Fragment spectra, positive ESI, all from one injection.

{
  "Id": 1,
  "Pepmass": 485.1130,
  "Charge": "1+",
  "peak_list": [[111.0646, 4], [140.9003, 3], [151.0409, 3], [195.0020, 3], [203.1049, 3], [218.9555, 3], [225.0651, 9], [226.0632, 5], [239.1198, 4], [279.1513, 3], [287.0044, 5], [299.0650, 4], [301.0511, 8, "C14H12F3O2S+"], [341.2224, 4], [355.2479, 4], [402.2488, 3], [421.2770, 3], [485.1133, 100, "C23H21F3N2NaO3S+ precursor"]]
}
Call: The ion is C23H21F3N2NaO3S+. Another ion of the same compound would help confirm this. tR 9.2 min.

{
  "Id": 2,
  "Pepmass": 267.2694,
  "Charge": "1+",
  "peak_list": [[81.0691, 30, "C6H9+"], [83.0854, 53, "C6H11+"], [85.1006, 10, "C6H13+"], [95.0857, 70, "C7H11+"], [97.1015, 45, "C7H13+"], [109.1008, 76, "C8H13+"], [111.1165, 17, "C8H15+"], [123.1182, 48], [125.1335, 15], [137.1332, 37, "C10H17+"], [151.1490, 19, "C11H19+"], [157.1584, 10, "C10H21O+"], [165.1665, 16], [167.1836, 8], [179.1839, 14], [249.2578, 45, "C18H33+ loss of H2O"], [250.2659, 10], [267.2694, 100, "C18H35O+ precursor"]]
}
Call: The ion is C18H35O+. tR 9.6 min.

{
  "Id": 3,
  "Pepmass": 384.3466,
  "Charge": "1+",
  "peak_list": [[93.0678, 5], [97.1004, 19, "C7H13+"], [107.9658, 5], [112.1208, 6], [114.0921, 5, "C6H12NO+"], [157.0329, 6], [161.1345, 6], [165.0885, 6], [177.1808, 7], [185.1665, 6], [237.2221, 5, "C16H29O+"], [321.3310, 8], [323.2595, 6], [338.3427, 100, "C22H44NO+ loss of CH2O2"], [339.3520, 25], [340.3491, 6], [354.8204, 5], [382.3010, 6]]
}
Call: The ion is C23H46NO3+. tR 10.3 min.

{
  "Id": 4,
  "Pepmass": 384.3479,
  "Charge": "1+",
  "peak_list": [[83.0223, 6], [97.0657, 14, "C6H9O+"], [97.1028, 6], [100.0755, 7, "C5H10NO+"], [102.0910, 8, "C5H12NO+"], [109.1029, 6], [128.1084, 6], [139.1013, 7], [156.8959, 9], [156.9478, 6], [248.9202, 6], [303.3051, 9, "C22H39+ loss of CH7NO3"], [321.3175, 8], [323.2501, 22], [325.0768, 8], [338.3418, 100, "C22H44NO+ loss of CH2O2"], [339.3449, 14], [382.2994, 14]]
}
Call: The ion is C23H46NO3+. tR 10.4 min.

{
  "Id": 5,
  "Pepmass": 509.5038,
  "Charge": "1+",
  "peak_list": [[225.2331, 3, "C14H29N2+"], [226.2158, 7, "C14H28NO+"], [227.2219, 5], [253.2654, 10], [254.2477, 73, "C16H32NO+"], [255.2497, 12], [256.2654, 9], [263.0088, 3], [271.2766, 13], [272.2831, 4], [281.2937, 15, "C18H37N2+"], [282.2801, 72, "C18H36NO+"], [283.2662, 16], [284.2718, 6], [299.3059, 9, "C18H39N2O+"], [310.3120, 6, "C20H40NO+"], [311.3098, 7], [509.5032, 100, "C32H65N2O2+ precursor"]]
}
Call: C32H65N2O2+; most likely C32H64N2O2 as [M+H]+. No structure assigned. Class: Fatty Acyls. tR 13.3 min.
Ranked candidates for C32H64N2O2 [M+H]+: N-[2-(tetradecanoylamino)ethyl]hexadecanamide, CCCCCCCCCCCCCCCC(=O)NCCNC(=O)CCCCCCCCCCCCC (0.50) | none of these (0.50)

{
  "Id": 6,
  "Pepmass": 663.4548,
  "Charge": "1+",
  "peak_list": [[251.0508, 6], [252.0424, 3], [327.0772, 48, "C18H16O4P+"], [328.0822, 7], [329.0870, 3], [383.1402, 40, "C22H24O4P+"], [384.1434, 10], [439.2048, 38, "C26H32O4P+"], [440.2145, 13], [442.2058, 4], [495.2664, 85, "C30H40O4P+"], [496.2676, 35], [497.2679, 9], [551.3308, 31, "C34H48O4P+"], [552.3333, 15], [607.3960, 41], [608.3950, 19], [663.4576, 100, "C42H64O4P+ precursor"]]
}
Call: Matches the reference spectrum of Tris(2,4-di-tert-butylphenyl)phosphate. Formula C42H63O4P, ion [M+H]+, structure CC(C)(C)c1ccc(OP(=O)(Oc2ccc(C(C)(C)C)cc2C(C)(C)C)Oc2ccc(C(C)(C)C)cc2C(C)(C)C)c(C(C)(C)C)c1. Isomers are not excluded. tR 14.4 min.

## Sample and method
Acquired on: maXis 4G
Study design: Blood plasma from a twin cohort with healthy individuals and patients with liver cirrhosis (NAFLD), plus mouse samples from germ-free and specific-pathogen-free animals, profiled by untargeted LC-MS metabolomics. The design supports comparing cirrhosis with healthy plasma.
Run type: blank
Dataset: Nobel twin study blood plasma
MassIVE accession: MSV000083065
